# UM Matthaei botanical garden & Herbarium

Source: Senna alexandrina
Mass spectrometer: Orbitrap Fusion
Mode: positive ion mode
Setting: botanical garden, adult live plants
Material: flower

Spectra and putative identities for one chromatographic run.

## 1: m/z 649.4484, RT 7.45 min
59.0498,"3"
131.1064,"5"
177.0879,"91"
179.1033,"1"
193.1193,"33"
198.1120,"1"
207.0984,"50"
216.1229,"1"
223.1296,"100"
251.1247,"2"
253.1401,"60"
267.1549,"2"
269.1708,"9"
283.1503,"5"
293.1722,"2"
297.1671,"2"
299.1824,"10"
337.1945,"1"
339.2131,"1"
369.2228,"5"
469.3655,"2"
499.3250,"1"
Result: No annotation.

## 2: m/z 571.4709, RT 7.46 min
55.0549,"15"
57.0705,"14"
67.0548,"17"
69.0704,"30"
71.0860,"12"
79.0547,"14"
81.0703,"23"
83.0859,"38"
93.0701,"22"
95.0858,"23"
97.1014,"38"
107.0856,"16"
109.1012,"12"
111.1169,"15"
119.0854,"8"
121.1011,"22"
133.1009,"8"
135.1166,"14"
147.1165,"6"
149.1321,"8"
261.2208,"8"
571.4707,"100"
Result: Composition C37H63O4+; not identified further.
Peak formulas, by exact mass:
- m/z 55.0549 C4H7+
- m/z 57.0705 C4H9+
- m/z 67.0548 C5H7+
- m/z 69.0704 C5H9+
- m/z 71.0860 C5H11+
- m/z 79.0547 C6H7+
- m/z 81.0703 C6H9+
- m/z 83.0859 C6H11+
- m/z 93.0701 C7H9+
- m/z 95.0858 C7H11+
- m/z 97.1014 C7H13+
- m/z 107.0856 C8H11+
- m/z 109.1012 C8H13+
- m/z 111.1169 C8H15+
- m/z 119.0854 C9H11+
- m/z 121.1011 C9H13+
- m/z 133.1009 C10H13+
- m/z 135.1166 C10H15+
- m/z 147.1165 C11H15+
- m/z 149.1321 C11H17+
- m/z 261.2208 C18H29O+
- m/z 571.4707 precursor

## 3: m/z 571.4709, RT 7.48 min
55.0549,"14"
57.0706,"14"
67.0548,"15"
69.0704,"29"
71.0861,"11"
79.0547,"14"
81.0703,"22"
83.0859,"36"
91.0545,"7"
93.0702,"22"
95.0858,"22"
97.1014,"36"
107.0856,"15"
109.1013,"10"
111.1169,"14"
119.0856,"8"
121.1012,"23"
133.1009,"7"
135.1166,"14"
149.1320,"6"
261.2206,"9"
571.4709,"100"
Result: Composition C37H63O4+; not identified further. Likely class: Glycerolipids.
Peak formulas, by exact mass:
- m/z 55.0549 C4H7+
- m/z 57.0706 C4H9+
- m/z 67.0548 C5H7+
- m/z 69.0704 C5H9+
- m/z 71.0861 C5H11+
- m/z 79.0547 C6H7+
- m/z 81.0703 C6H9+
- m/z 83.0859 C6H11+
- m/z 91.0545 C7H7+
- m/z 93.0702 C7H9+
- m/z 95.0858 C7H11+
- m/z 97.1014 C7H13+
- m/z 107.0856 C8H11+
- m/z 109.1013 C8H13+
- m/z 111.1169 C8H15+
- m/z 119.0856 C9H11+
- m/z 121.1012 C9H13+
- m/z 133.1009 C10H13+
- m/z 135.1166 C10H15+
- m/z 149.1320 C11H17+
- m/z 261.2206 C18H29O+
- m/z 571.4709 precursor

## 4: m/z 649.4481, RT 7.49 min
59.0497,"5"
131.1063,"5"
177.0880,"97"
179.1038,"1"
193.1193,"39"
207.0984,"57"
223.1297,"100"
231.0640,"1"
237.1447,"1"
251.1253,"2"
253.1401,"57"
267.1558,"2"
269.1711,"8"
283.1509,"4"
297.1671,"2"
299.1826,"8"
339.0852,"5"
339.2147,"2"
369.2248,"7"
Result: No confident match or formula.

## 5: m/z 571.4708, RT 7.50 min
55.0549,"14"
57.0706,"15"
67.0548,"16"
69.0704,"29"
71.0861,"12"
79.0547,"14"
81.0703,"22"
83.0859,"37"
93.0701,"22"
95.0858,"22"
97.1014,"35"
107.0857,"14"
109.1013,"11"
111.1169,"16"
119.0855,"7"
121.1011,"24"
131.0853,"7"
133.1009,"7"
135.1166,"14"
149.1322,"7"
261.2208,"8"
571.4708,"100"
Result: Composition C37H63O4+; not identified further. Likely class: Glycerolipids.
Peak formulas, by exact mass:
- m/z 55.0549 C4H7+
- m/z 57.0706 C4H9+
- m/z 67.0548 C5H7+
- m/z 69.0704 C5H9+
- m/z 71.0861 C5H11+
- m/z 79.0547 C6H7+
- m/z 81.0703 C6H9+
- m/z 83.0859 C6H11+
- m/z 93.0701 C7H9+
- m/z 95.0858 C7H11+
- m/z 97.1014 C7H13+
- m/z 107.0857 C8H11+
- m/z 109.1013 C8H13+
- m/z 111.1169 C8H15+
- m/z 119.0855 C9H11+
- m/z 121.1011 C9H13+
- m/z 131.0853 C10H11+
- m/z 133.1009 C10H13+
- m/z 135.1166 C10H15+
- m/z 149.1322 C11H17+
- m/z 261.2208 C18H29O+
- m/z 571.4708 precursor

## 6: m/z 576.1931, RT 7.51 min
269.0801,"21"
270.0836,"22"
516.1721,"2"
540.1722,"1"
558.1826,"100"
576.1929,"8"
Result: Level 4: C24H33NO15 | [M+H]+.
Peak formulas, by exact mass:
- m/z 269.0801 C16H13O4+
- m/z 270.0836 C8H16NO9+
- m/z 558.1826 C24H32NO14+
- m/z 576.1929 precursor

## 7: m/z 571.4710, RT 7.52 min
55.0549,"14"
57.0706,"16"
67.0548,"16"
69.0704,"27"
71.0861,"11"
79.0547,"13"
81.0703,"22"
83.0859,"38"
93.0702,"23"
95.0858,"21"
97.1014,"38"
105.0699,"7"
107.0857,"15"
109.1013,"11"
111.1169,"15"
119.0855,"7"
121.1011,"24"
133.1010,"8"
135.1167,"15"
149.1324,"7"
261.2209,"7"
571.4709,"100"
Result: Composition C37H63O4+; not identified further.
Peak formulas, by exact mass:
- m/z 55.0549 C4H7+
- m/z 57.0706 C4H9+
- m/z 67.0548 C5H7+
- m/z 69.0704 C5H9+
- m/z 71.0861 C5H11+
- m/z 79.0547 C6H7+
- m/z 81.0703 C6H9+
- m/z 83.0859 C6H11+
- m/z 93.0702 C7H9+
- m/z 95.0858 C7H11+
- m/z 97.1014 C7H13+
- m/z 105.0699 C8H9+
- m/z 107.0857 C8H11+
- m/z 109.1013 C8H13+
- m/z 111.1169 C8H15+
- m/z 119.0855 C9H11+
- m/z 121.1011 C9H13+
- m/z 133.1010 C10H13+
- m/z 135.1167 C10H15+
- m/z 149.1324 C11H17+
- m/z 261.2209 C18H29O+
- m/z 571.4709 precursor

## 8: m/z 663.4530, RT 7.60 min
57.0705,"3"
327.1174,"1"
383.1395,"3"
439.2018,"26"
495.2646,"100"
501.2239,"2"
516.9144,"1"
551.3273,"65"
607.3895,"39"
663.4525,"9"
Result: [M+H]+, C42H63O4P, CC(C)(C)c1ccc(OP(=O)(Oc2ccc(C(C)(C)C)cc2C(C)(C)C)Oc2ccc(C(C)(C)C)cc2C(C)(C)C)c(C(C)(C)C)c1, Tris(2,4-di-tert-butylphenyl)phosphate [level 2] Isomers are not excluded.
Peak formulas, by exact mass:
- m/z 383.1395 C22H24O4P+
- m/z 439.2018 C26H32O4P+
- m/z 495.2646 C30H40O4P+
- m/z 551.3273 C34H48O4P+
- m/z 607.3895 C38H56O4P+
- m/z 663.4525 precursor

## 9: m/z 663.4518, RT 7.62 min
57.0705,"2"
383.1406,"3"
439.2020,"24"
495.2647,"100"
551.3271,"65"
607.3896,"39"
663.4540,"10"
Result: Tris(2,4-di-tert-butylphenyl)phosphate, C42H63O4P, [M+H]+, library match (level 2). SMILES CC(C)(C)c1ccc(OP(=O)(Oc2ccc(C(C)(C)C)cc2C(C)(C)C)Oc2ccc(C(C)(C)C)cc2C(C)(C)C)c(C(C)(C)C)c1 Regioisomers cannot be ruled out by MS2. Belongs to Organic acids and derivatives / Organic phosphoric acids and derivatives.
Peak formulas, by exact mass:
- m/z 383.1406 C22H24O4P+
- m/z 439.2020 C26H32O4P+
- m/z 495.2647 C30H40O4P+
- m/z 551.3271 C34H48O4P+
- m/z 607.3896 C38H56O4P+
- m/z 663.4540 precursor

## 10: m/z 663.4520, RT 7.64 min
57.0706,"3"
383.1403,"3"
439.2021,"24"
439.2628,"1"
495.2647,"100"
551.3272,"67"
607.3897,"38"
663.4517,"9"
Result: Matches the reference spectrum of Tris(2,4-di-tert-butylphenyl)phosphate. Formula C42H63O4P, ion [M+H]+, structure CC(C)(C)c1ccc(OP(=O)(Oc2ccc(C(C)(C)C)cc2C(C)(C)C)Oc2ccc(C(C)(C)C)cc2C(C)(C)C)c(C(C)(C)C)c1. Class: Organic acids and derivatives > Organic phosphoric acids and derivatives.
Peak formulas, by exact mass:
- m/z 383.1403 C22H24O4P+
- m/z 439.2021 C26H32O4P+
- m/z 495.2647 C30H40O4P+
- m/z 551.3272 C34H48O4P+
- m/z 607.3897 C38H56O4P+
- m/z 663.4517 precursor

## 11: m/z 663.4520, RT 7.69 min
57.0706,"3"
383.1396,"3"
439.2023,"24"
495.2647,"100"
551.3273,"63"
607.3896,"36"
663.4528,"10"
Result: C42H63O4P, seen as [M+H]+. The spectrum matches Tris(2,4-di-tert-butylphenyl)phosphate, CC(C)(C)c1ccc(OP(=O)(Oc2ccc(C(C)(C)C)cc2C(C)(C)C)Oc2ccc(C(C)(C)C)cc2C(C)(C)C)c(C(C)(C)C)c1 (MSI level 2).
Peak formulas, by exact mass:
- m/z 383.1396 C22H24O4P+
- m/z 439.2023 C26H32O4P+
- m/z 495.2647 C30H40O4P+
- m/z 551.3273 C34H48O4P+
- m/z 607.3896 C38H56O4P+
- m/z 663.4528 precursor

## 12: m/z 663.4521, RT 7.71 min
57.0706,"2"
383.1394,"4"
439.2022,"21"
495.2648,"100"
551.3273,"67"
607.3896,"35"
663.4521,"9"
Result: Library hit: Tris(2,4-di-tert-butylphenyl)phosphate; C42H63O4P; [M+H]+; CC(C)(C)c1ccc(OP(=O)(Oc2ccc(C(C)(C)C)cc2C(C)(C)C)Oc2ccc(C(C)(C)C)cc2C(C)(C)C)c(C(C)(C)C)c1.
Peak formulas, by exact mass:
- m/z 383.1394 C22H24O4P+
- m/z 439.2022 C26H32O4P+
- m/z 495.2648 C30H40O4P+
- m/z 551.3273 C34H48O4P+
- m/z 607.3896 C38H56O4P+
- m/z 663.4521 precursor

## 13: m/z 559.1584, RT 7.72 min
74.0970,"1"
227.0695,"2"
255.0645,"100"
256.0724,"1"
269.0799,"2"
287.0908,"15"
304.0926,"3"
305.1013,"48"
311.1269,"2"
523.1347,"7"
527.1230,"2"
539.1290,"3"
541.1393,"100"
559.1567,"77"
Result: No confident match or formula.

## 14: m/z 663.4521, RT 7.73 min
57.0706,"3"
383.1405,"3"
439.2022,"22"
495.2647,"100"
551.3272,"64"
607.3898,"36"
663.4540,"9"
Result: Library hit: Tris(2,4-di-tert-butylphenyl)phosphate; C42H63O4P; [M+H]+; CC(C)(C)c1ccc(OP(=O)(Oc2ccc(C(C)(C)C)cc2C(C)(C)C)Oc2ccc(C(C)(C)C)cc2C(C)(C)C)c(C(C)(C)C)c1. Belongs to Organic acids and derivatives > Organic phosphoric acids and derivatives.
Peak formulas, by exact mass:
- m/z 383.1405 C22H24O4P+
- m/z 439.2022 C26H32O4P+
- m/z 495.2647 C30H40O4P+
- m/z 551.3272 C34H48O4P+
- m/z 607.3898 C38H56O4P+
- m/z 663.4540 precursor

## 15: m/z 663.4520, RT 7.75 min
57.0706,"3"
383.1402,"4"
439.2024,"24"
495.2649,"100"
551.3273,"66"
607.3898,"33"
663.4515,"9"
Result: [M+H]+ of Tris(2,4-di-tert-butylphenyl)phosphate (C42H63O4P); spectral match. CC(C)(C)c1ccc(OP(=O)(Oc2ccc(C(C)(C)C)cc2C(C)(C)C)Oc2ccc(C(C)(C)C)cc2C(C)(C)C)c(C(C)(C)C)c1 Regioisomers cannot be ruled out by MS2.
Peak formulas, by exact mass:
- m/z 383.1402 C22H24O4P+
- m/z 439.2024 C26H32O4P+
- m/z 495.2649 C30H40O4P+
- m/z 551.3273 C34H48O4P+
- m/z 607.3898 C38H56O4P+
- m/z 663.4515 precursor

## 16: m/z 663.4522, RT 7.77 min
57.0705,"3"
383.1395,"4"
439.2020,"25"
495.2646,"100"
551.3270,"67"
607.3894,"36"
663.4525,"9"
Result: [M+H]+, C42H63O4P, CC(C)(C)c1ccc(OP(=O)(Oc2ccc(C(C)(C)C)cc2C(C)(C)C)Oc2ccc(C(C)(C)C)cc2C(C)(C)C)c(C(C)(C)C)c1, Tris(2,4-di-tert-butylphenyl)phosphate [level 2].
Peak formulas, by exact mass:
- m/z 383.1395 C22H24O4P+
- m/z 439.2020 C26H32O4P+
- m/z 495.2646 C30H40O4P+
- m/z 551.3270 C34H48O4P+
- m/z 607.3894 C38H56O4P+
- m/z 663.4525 precursor

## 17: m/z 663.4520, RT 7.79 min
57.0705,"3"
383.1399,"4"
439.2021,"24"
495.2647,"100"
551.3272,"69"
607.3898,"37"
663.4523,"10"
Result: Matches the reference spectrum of Tris(2,4-di-tert-butylphenyl)phosphate. Formula C42H63O4P, ion [M+H]+, structure CC(C)(C)c1cc(C(C)(C)C)ccc1OP(=O)(Oc1ccc(C(C)(C)C)cc1C(C)(C)C)Oc1ccc(C(C)(C)C)cc1C(C)(C)C. (Organic acids and derivatives > Organic phosphoric acids and derivatives).
Peak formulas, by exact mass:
- m/z 383.1399 C22H24O4P+
- m/z 439.2021 C26H32O4P+
- m/z 495.2647 C30H40O4P+
- m/z 551.3272 C34H48O4P+
- m/z 607.3898 C38H56O4P+
- m/z 663.4523 precursor

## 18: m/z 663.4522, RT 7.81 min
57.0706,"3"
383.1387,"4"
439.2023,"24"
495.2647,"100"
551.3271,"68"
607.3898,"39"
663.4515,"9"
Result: Neutral formula C42H63O4P ([M+H]+); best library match Tris(2,4-di-tert-butylphenyl)phosphate, SMILES CC(C)(C)c1cc(C(C)(C)C)ccc1OP(=O)(Oc1ccc(C(C)(C)C)cc1C(C)(C)C)Oc1ccc(C(C)(C)C)cc1C(C)(C)C. Class: Organic acids and derivatives > Organic phosphoric acids and derivatives.
Peak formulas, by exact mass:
- m/z 439.2023 C26H32O4P+
- m/z 495.2647 C30H40O4P+
- m/z 551.3271 C34H48O4P+
- m/z 607.3898 C38H56O4P+
- m/z 663.4515 precursor

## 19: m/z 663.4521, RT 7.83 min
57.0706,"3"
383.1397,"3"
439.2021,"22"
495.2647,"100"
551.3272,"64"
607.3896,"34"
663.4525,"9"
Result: Neutral formula C42H63O4P ([M+H]+); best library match Tris(2,4-di-tert-butylphenyl)phosphate, SMILES CC(C)(C)c1ccc(OP(=O)(Oc2ccc(C(C)(C)C)cc2C(C)(C)C)Oc2ccc(C(C)(C)C)cc2C(C)(C)C)c(C(C)(C)C)c1.
Peak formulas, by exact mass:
- m/z 383.1397 C22H24O4P+
- m/z 439.2021 C26H32O4P+
- m/z 495.2647 C30H40O4P+
- m/z 551.3272 C34H48O4P+
- m/z 607.3896 C38H56O4P+
- m/z 663.4525 precursor

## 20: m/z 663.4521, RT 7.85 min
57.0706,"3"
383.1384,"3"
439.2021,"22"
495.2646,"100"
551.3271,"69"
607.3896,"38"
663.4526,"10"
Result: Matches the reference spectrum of Tris(2,4-di-tert-butylphenyl)phosphate. Formula C42H63O4P, ion [M+H]+, structure CC(C)(C)c1ccc(OP(=O)(Oc2ccc(C(C)(C)C)cc2C(C)(C)C)Oc2ccc(C(C)(C)C)cc2C(C)(C)C)c(C(C)(C)C)c1. (Organic phosphoric acids and derivatives).
Peak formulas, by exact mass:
- m/z 439.2021 C26H32O4P+
- m/z 495.2646 C30H40O4P+
- m/z 551.3271 C34H48O4P+
- m/z 607.3896 C38H56O4P+
- m/z 663.4526 precursor

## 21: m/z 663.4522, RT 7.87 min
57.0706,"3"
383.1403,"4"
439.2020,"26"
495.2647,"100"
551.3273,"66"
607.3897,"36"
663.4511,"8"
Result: C42H63O4P, seen as [M+H]+. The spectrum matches Tris(2,4-di-tert-butylphenyl)phosphate, CC(C)(C)c1ccc(OP(=O)(Oc2ccc(C(C)(C)C)cc2C(C)(C)C)Oc2ccc(C(C)(C)C)cc2C(C)(C)C)c(C(C)(C)C)c1 (MSI level 2). Stereochemistry is not determined.
Peak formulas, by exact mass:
- m/z 383.1403 C22H24O4P+
- m/z 439.2020 C26H32O4P+
- m/z 495.2647 C30H40O4P+
- m/z 551.3273 C34H48O4P+
- m/z 607.3897 C38H56O4P+
- m/z 663.4511 precursor

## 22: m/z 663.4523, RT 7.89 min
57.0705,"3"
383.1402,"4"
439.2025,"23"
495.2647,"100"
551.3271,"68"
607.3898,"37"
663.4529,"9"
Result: Tris(2,4-di-tert-butylphenyl)phosphate, C42H63O4P, [M+H]+, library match (level 2). SMILES CC(C)(C)c1ccc(OP(=O)(Oc2ccc(C(C)(C)C)cc2C(C)(C)C)Oc2ccc(C(C)(C)C)cc2C(C)(C)C)c(C(C)(C)C)c1 A positional isomer or stereoisomer could give the same spectrum. Compound class: Organic acids and derivatives / Organic phosphoric acids and derivatives.
Peak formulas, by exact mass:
- m/z 383.1402 C22H24O4P+
- m/z 439.2025 C26H32O4P+
- m/z 495.2647 C30H40O4P+
- m/z 551.3271 C34H48O4P+
- m/z 607.3898 C38H56O4P+
- m/z 663.4529 precursor

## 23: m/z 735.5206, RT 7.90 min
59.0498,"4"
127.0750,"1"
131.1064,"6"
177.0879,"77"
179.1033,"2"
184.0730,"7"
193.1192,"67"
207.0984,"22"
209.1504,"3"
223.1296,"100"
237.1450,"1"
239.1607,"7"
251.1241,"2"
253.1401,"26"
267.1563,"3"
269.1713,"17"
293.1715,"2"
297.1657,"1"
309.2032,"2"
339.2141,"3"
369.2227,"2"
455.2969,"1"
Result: Not annotated.

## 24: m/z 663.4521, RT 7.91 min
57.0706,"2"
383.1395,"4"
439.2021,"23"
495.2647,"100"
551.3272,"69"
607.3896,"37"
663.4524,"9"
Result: [M+H]+ of Tris(2,4-di-tert-butylphenyl)phosphate (C42H63O4P); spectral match. CC(C)(C)c1ccc(OP(=O)(Oc2ccc(C(C)(C)C)cc2C(C)(C)C)Oc2ccc(C(C)(C)C)cc2C(C)(C)C)c(C(C)(C)C)c1 Regioisomers cannot be ruled out by MS2. (Organic acids and derivatives / Organic phosphoric acids and derivatives).
Peak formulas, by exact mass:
- m/z 383.1395 C22H24O4P+
- m/z 439.2021 C26H32O4P+
- m/z 495.2647 C30H40O4P+
- m/z 551.3272 C34H48O4P+
- m/z 607.3896 C38H56O4P+
- m/z 663.4524 precursor

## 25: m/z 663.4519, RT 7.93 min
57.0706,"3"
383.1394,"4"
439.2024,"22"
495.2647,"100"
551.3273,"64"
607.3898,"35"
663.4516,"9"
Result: [M+H]+ of Tris(2,4-di-tert-butylphenyl)phosphate (C42H63O4P); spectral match. CC(C)(C)c1ccc(OP(=O)(Oc2ccc(C(C)(C)C)cc2C(C)(C)C)Oc2ccc(C(C)(C)C)cc2C(C)(C)C)c(C(C)(C)C)c1. Belongs to Organic phosphoric acids and derivatives.
Peak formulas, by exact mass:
- m/z 383.1394 C22H24O4P+
- m/z 439.2024 C26H32O4P+
- m/z 495.2647 C30H40O4P+
- m/z 551.3273 C34H48O4P+
- m/z 607.3898 C38H56O4P+
- m/z 663.4516 precursor
